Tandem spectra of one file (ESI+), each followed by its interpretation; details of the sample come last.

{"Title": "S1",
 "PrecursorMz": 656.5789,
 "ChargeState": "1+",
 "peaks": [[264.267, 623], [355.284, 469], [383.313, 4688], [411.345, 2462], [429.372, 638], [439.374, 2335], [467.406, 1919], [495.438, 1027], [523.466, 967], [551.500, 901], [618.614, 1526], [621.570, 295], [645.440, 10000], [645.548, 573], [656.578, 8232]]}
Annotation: Lipid: TG 36:0 (C39H74O6, [M+NH4]+). Only the total of carbons and double bonds is known. Elutes at 8.8 min.
Annotated peaks: 264.267 C18H34N+ | 355.284 C21H39O4+ | 383.313 C23H43O4+ | 411.345 C25H47O4+ | 467.406 C29H55O4+ | 495.438 C31H59O4+ | 551.500 C35H67O4+ | 656.578 C39H78NO6+ precursor

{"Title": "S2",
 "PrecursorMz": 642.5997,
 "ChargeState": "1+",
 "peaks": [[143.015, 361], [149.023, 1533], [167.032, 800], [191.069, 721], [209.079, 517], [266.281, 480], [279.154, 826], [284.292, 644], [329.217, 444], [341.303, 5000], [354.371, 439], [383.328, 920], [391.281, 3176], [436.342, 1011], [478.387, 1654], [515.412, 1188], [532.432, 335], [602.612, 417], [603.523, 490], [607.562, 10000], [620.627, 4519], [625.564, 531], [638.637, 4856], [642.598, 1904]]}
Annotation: DG 18:0_18:0, C39H76O5, [M+NH4]+; diacylglycerol by its class-specific fragments. Elutes at 8.9 min.
Annotated peaks: 341.303 C21H41O3+ | 354.371 C23H48NO+ | 607.562 C39H75O4+ (H2O + NH3 lost) | 642.598 C39H80NO5+ precursor

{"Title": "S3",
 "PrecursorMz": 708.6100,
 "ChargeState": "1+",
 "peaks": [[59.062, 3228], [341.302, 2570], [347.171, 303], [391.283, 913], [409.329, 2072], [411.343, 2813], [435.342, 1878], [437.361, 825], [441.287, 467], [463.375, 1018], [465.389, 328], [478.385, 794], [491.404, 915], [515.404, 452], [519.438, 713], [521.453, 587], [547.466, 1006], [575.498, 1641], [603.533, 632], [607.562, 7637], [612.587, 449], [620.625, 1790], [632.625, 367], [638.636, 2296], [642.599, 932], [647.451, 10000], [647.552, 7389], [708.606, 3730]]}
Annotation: [M+NH4]+ of TG 40:2, C43H78O6 (rule-based lipid annotation). Only the total of carbons and double bonds is known. Elutes at 8.9 min.
Annotated peaks: 409.329 C25H45O4+ | 437.361 C27H49O4+ | 463.375 C29H51O4+ | 519.438 C33H59O4+ | 521.453 C33H61O4+ | 603.533 C39H71O4+ | 607.562 C39H75O4+ | 642.599 C39H80NO5+ (C4H2O lost) | 708.606 C43H82NO6+ precursor

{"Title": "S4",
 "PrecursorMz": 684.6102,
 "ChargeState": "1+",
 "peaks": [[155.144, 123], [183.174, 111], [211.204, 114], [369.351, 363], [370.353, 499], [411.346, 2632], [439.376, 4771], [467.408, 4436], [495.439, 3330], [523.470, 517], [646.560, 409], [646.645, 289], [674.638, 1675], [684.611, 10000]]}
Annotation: Lipid: TG 38:0 (C41H78O6, [M+NH4]+). Elutes at 9.1 min.
Annotated peaks: 369.351 C27H45+ | 411.346 C25H47O4+ | 439.376 C27H51O4+ | 467.408 C29H55O4+ | 495.439 C31H59O4+ | 523.470 C33H63O4+ | 684.611 C41H82NO6+ precursor

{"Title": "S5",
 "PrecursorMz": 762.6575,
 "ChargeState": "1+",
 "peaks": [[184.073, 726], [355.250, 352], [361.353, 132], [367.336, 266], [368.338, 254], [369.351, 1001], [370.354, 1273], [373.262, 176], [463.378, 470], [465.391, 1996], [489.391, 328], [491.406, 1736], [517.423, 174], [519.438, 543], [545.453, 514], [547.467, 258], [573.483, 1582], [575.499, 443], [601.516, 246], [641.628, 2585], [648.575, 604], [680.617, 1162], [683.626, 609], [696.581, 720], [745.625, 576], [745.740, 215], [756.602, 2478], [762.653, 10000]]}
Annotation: Formula only (level 4): ion C47H88NO6+; adduct uncertain. Elutes at 9.3 min.
Annotated peaks: 184.073 C9H12O4+• | 355.250 C23H33NO2+• | 367.336 C27H43+ | 369.351 C27H45+ | 463.378 C29H51O4+ | 465.391 C29H53O4+ | 489.391 C31H53O4+ | 491.406 C31H55O4+ | 517.423 C33H57O4+ | 519.438 C33H59O4+ | 545.453 C35H61O4+ | 601.516 C39H69O4+ | 680.617 C42H82NO5+ (C5H6O lost) | 762.653 C47H88NO6+ precursor

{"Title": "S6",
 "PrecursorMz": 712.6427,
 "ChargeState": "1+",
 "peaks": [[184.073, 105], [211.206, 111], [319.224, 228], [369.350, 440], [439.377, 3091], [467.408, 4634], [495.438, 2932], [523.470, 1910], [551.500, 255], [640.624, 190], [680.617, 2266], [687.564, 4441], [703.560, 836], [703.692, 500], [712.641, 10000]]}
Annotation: The ion is C43H86NO6+. Estimated probability 1.00. Elutes at 9.4 min.
Annotated peaks: 319.224 C20H31O3+ | 369.350 C27H45+ | 439.377 C27H51O4+ | 467.408 C29H55O4+ | 495.438 C31H59O4+ | 523.470 C33H63O4+ | 551.500 C35H67O4+ | 640.624 C40H82NO4+ (C3H4O2 lost) | 680.617 C42H82NO5+ (CH4O lost) | 712.641 C43H86NO6+ precursor

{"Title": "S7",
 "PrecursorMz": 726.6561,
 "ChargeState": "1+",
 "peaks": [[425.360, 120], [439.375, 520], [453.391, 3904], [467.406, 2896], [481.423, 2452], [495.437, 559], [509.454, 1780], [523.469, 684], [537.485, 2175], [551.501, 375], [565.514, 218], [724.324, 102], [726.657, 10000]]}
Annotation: triacylglycerol; TG 41:0; C44H84O6; [M+NH4]+. Sum composition; the individual chains are not resolved. Elutes at 9.6 min.
Annotated peaks: 453.391 C28H53O4+ | 467.406 C29H55O4+ | 481.423 C30H57O4+ | 495.437 C31H59O4+ | 509.454 C32H61O4+ | 523.469 C33H63O4+ | 537.485 C34H65O4+ | 551.501 C35H67O4+ | 726.657 C44H88NO6+ precursor

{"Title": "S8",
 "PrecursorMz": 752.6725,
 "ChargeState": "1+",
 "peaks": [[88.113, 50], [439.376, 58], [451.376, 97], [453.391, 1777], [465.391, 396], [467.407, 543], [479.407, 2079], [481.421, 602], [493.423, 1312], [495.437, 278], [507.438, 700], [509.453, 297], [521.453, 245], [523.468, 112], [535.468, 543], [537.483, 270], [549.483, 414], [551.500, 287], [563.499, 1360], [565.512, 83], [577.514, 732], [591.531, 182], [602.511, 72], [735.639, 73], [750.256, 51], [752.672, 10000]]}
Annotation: [M+NH4]+ of TG 43:1, C46H86O6 (rule-based lipid annotation). Elutes at 9.7 min.
Annotated peaks: 451.376 C28H51O4+ | 453.391 C28H53O4+ | 465.391 C29H53O4+ | 467.407 C29H55O4+ | 479.407 C30H55O4+ | 493.423 C31H57O4+ | 507.438 C32H59O4+ | 509.453 C32H61O4+ | 521.453 C33H61O4+ | 523.468 C33H63O4+ | 535.468 C34H63O4+ | 551.500 C35H67O4+ | 563.499 C36H67O4+ | 591.531 C38H71O4+ | 752.672 C46H90NO6+ precursor

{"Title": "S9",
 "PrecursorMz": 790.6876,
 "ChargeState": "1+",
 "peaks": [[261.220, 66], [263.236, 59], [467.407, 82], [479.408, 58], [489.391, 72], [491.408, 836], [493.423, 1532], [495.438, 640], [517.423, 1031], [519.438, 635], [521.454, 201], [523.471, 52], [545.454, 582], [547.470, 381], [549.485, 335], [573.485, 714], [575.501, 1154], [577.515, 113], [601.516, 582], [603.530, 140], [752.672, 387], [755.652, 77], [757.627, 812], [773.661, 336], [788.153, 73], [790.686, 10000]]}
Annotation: The ion is C49H92NO6+. Estimated probability 1.00. Elutes at 9.7 min.
Annotated peaks: 261.220 C18H29O+ | 467.407 C29H55O4+ | 489.391 C31H53O4+ | 491.408 C31H55O4+ | 493.423 C31H57O4+ | 495.438 C31H59O4+ | 517.423 C33H57O4+ | 519.438 C33H59O4+ | 521.454 C33H61O4+ | 545.454 C35H61O4+ | 547.470 C35H63O4+ | 549.485 C35H65O4+ | 573.485 C37H65O4+ | 575.501 C37H67O4+ | 577.515 C37H69O4+ | 601.516 C39H69O4+ | 603.530 C39H71O4+ | 752.672 C46H90NO6+ (C3H2 lost) | 755.652 C49H87O5+ (H2O + NH3 lost) | 773.661 C49H89O6+ (NH3 lost) | 790.686 C49H92NO6+ precursor

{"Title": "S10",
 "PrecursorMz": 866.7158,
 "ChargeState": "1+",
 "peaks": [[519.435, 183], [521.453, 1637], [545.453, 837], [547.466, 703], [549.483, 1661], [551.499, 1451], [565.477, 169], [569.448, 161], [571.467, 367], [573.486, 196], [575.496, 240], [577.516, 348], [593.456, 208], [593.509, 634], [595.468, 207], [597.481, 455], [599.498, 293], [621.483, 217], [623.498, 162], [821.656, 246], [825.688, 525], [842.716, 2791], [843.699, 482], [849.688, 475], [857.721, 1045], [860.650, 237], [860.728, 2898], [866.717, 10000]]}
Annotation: triacylglycerol; TG 52:7; C55H92O6; [M+NH4]+. Sum composition; the individual chains are not resolved. Elutes at 9.8 min.
Annotated peaks: 521.453 C33H61O4+ | 545.453 C35H61O4+ | 573.486 C37H65O4+ | 577.516 C37H69O4+ | 593.456 C39H61O4+ | 595.468 C39H63O4+ | 621.483 C41H65O4+ | 866.717 C55H96NO6+ precursor

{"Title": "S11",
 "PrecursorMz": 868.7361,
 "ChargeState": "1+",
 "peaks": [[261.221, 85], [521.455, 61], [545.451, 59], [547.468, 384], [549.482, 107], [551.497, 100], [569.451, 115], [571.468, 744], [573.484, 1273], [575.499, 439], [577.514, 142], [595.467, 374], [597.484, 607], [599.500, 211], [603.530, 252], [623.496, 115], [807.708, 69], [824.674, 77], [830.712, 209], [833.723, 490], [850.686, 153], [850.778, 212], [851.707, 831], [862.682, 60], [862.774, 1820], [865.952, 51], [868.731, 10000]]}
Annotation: The ion is best explained as C55H98NO6+. Elutes at 9.9 min.
Annotated peaks: 261.221 C18H29O+ | 547.468 C35H63O4+ | 571.468 C37H63O4+ | 573.484 C37H65O4+ | 575.499 C37H67O4+ | 597.484 C39H65O4+ | 599.500 C39H67O4+ | 824.674 C52H90NO6+ (C3H8 lost) | 833.723 C55H95NO4+• | 851.707 C55H95O6+ (NH3 lost) | 868.731 C55H98NO6+ precursor

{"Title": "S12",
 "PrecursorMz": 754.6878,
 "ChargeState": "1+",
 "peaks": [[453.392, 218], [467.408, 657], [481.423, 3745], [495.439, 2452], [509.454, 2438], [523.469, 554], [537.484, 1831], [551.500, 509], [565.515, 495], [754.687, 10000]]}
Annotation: Lipid: TG 43:0 (C46H88O6, [M+NH4]+). Sum composition; the individual chains are not resolved. Elutes at 9.9 min.
Annotated peaks: 453.392 C28H53O4+ | 467.408 C29H55O4+ | 481.423 C30H57O4+ | 495.439 C31H59O4+ | 509.454 C32H61O4+ | 523.469 C33H63O4+ | 537.484 C34H65O4+ | 551.500 C35H67O4+ | 565.515 C36H69O4+ | 754.687 C46H92NO6+ precursor

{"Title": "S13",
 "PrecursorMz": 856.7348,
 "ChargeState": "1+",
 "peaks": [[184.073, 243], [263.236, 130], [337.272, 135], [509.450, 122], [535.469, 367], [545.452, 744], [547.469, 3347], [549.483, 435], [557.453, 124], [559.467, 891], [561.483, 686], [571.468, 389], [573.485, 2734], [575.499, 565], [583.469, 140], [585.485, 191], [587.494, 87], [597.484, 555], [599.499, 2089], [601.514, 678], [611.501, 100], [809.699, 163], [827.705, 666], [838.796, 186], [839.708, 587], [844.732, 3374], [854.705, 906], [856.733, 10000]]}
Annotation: Level 3: TG 51:5 | C54H94O6 | [M+NH4]+. Elutes at 10.0 min.
Annotated peaks: 337.272 C21H37O3+ | 535.469 C34H63O4+ | 547.469 C35H63O4+ | 571.468 C37H63O4+ | 573.485 C37H65O4+ | 583.469 C38H63O4+ | 585.485 C38H65O4+ | 597.484 C39H65O4+ | 809.699 C53H93O5+ (CH5NO lost) | 839.708 C54H95O6+ (NH3 lost) | 856.733 C54H98NO6+ precursor

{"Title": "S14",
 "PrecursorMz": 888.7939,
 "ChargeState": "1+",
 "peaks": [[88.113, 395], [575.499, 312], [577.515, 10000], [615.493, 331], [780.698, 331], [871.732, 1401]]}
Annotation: Likely formula C56H102O6 ([M+NH4]+, ion C56H106NO6+). Estimated probability 0.91. Elutes at 10.0 min.
Annotated peaks: 577.515 C37H69O4+

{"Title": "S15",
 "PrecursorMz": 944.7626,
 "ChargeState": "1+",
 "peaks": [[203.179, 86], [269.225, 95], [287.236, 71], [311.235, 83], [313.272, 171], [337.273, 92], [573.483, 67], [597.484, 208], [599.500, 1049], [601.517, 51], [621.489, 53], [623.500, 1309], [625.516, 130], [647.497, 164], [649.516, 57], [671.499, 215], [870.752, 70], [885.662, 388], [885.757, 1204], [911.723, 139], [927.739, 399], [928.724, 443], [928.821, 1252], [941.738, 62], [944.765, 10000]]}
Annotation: The ion is C61H102NO6+. Estimated probability 0.95. Elutes at 10.1 min.
Annotated peaks: 203.179 C15H23+ | 269.225 C20H29+ | 287.236 C20H31O+ | 311.235 C22H31O+ | 313.272 C19H37O3+ | 337.273 C21H37O3+ | 597.484 C39H65O4+ | 599.500 C39H67O4+ | 621.489 C41H65O4+ | 623.500 C41H67O4+ | 625.516 C41H69O4+ | 649.516 C43H69O4+ | 671.499 C45H67O4+ | 885.757 C59H99NO4+• | 927.739 C61H99O6+ (NH3 lost) | 944.765 C61H102NO6+ precursor

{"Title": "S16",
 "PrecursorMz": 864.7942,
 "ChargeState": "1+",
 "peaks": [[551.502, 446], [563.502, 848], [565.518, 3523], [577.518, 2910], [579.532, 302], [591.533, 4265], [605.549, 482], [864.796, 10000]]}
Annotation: triacylglycerol; TG 51:1; C54H102O6; [M+NH4]+. Elutes at 10.8 min.
Annotated peaks: 551.502 C35H67O4+ | 563.502 C36H67O4+ | 565.518 C36H69O4+ | 577.518 C37H69O4+ | 579.532 C37H71O4+ | 591.533 C38H71O4+ | 605.549 C39H73O4+ | 864.796 C54H106NO6+ precursor

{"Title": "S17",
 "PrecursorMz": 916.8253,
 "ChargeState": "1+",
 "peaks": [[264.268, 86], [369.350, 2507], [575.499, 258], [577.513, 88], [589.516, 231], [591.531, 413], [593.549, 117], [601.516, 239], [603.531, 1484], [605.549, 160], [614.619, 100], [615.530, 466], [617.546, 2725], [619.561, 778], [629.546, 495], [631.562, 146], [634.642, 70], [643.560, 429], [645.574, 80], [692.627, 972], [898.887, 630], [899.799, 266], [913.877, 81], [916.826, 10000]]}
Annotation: [M+NH4]+ of TG 55:3, C58H106O6 (rule-based lipid annotation). Sum composition; the individual chains are not resolved. Elutes at 10.9 min.
Annotated peaks: 369.350 C27H45+ | 589.516 C38H69O4+ | 591.531 C38H71O4+ | 593.549 C38H73O4+ | 601.516 C39H69O4+ | 603.531 C39H71O4+ | 605.549 C39H73O4+ | 629.546 C41H73O4+ | 631.562 C41H75O4+ | 916.826 C58H110NO6+ precursor

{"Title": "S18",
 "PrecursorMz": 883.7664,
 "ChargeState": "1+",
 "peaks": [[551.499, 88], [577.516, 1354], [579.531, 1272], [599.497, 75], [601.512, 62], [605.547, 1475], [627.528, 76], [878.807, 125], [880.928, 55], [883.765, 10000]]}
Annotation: Best ion formula, uncertain: C55H104NaO6+. Elutes at 10.9 min.
Annotated peaks: 551.499 C33H68NaO4+ | 599.497 C37H68NaO4+ | 627.528 C39H72NaO4+ | 883.765 C55H104NaO6+ precursor

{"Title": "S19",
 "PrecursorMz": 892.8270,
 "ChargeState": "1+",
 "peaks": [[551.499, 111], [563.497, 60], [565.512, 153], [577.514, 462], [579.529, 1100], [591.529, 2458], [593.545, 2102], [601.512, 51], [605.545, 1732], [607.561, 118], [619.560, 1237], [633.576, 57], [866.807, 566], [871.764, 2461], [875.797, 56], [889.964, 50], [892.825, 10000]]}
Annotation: Level 3: TG 53:1 | C56H106O6 | [M+NH4]+. Elutes at 11.0 min.

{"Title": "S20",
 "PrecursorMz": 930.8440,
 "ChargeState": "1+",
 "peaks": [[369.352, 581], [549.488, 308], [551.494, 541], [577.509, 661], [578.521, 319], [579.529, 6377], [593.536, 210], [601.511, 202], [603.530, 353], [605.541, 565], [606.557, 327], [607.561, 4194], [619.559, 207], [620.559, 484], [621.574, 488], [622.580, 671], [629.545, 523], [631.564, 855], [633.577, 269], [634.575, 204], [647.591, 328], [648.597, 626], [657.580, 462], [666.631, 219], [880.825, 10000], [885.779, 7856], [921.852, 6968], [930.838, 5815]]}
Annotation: Precursor ion composition C59H112NO6+; no structure assigned. Elutes at 11.1 min.
Annotated peaks: 369.352 C27H45+ | 620.559 C39H74NO4+ | 631.564 C41H75O4+ | 657.580 C43H77O4+ | 930.838 C59H112NO6+ precursor

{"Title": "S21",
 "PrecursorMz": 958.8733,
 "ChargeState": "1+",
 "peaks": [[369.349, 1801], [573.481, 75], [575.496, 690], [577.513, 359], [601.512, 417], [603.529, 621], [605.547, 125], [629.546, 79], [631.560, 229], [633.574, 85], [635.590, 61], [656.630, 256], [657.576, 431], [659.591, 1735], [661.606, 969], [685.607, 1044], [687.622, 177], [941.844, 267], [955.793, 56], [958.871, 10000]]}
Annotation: Level 3: TG 58:3 | C61H112O6 | [M+NH4]+. Elutes at 11.2 min.
Annotated peaks: 369.349 C27H45+ | 605.547 C39H73O4+ | 656.630 C44H82NO2+ | 958.871 C61H116NO6+ precursor

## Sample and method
Source: Homo sapiens
Material: plasma
Dataset: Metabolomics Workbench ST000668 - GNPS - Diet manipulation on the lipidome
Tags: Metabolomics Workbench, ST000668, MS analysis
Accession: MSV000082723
